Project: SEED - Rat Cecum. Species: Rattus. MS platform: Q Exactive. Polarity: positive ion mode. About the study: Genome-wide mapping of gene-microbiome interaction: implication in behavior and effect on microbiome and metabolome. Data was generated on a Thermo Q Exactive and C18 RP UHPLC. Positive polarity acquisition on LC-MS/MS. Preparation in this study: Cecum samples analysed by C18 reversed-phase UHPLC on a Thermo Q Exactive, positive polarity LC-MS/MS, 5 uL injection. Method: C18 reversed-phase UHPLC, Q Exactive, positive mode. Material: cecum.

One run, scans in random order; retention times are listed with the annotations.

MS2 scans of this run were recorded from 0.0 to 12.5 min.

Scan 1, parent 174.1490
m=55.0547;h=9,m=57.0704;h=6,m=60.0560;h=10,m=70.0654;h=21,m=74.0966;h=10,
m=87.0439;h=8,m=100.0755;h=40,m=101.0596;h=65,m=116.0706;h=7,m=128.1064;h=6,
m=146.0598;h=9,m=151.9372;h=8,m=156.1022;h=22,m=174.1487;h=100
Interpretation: Fragment formulas: 101.0596 C5H9O2+, 100.0755 C5H10NO+, 74.0966 C4H12N+, 70.0654 C4H8N+. C9H20NO2+; most likely C9H19NO2 as [M+H]+. No structure assigned. Elutes at 0.6 min.

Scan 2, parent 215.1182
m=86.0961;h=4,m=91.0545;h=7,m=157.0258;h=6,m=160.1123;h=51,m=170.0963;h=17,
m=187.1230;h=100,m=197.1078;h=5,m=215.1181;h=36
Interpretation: Main product ions: 187.1230 C12H15N2+, 170.0963 C12H12N+, 160.1123 C11H14N+, 91.0545 C7H7+. Composition C13H15N2O+; not identified further. Elutes at 2.8 min.

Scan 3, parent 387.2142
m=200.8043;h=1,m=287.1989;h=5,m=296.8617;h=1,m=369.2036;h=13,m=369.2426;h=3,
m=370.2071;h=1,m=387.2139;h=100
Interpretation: Assigned ions: 369.2036 C21H30NaO4+, 287.1989 C17H28NaO2+. C21H32NaO5+; most likely C21H32O5 as [M+Na]+. No structure assigned. Elutes at 4.4 min.
Chance of each structure for C21H32O5 [M+Na]+: Tetrahydrocortisone, CC12CCC(O)CC1CCC1C2C(=O)CC2(C)C1CCC2(O)C(=O)CO: 36% | BCA 2, CC(=CCCC(C)C1=CCC(C)(O)C1CC1=C(O)C(O)CCC1=O)CO: 4% | none of these: 60%

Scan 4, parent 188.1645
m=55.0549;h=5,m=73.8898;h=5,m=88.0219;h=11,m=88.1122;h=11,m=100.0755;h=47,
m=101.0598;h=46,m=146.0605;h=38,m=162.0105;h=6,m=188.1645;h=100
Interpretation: Fragment formulas: 101.0598 C5H9O2+, 100.0755 C5H10NO+. C10H22NO2+; most likely C10H21NO2 as [M+H]+. No structure assigned. Elutes at 1.4 min.

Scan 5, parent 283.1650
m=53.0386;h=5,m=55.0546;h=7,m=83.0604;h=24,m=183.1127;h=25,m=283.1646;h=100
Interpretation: Composition C14H23N2O4+; not identified further. Another ion of the same compound would help confirm this. Elutes at 0.8 min.
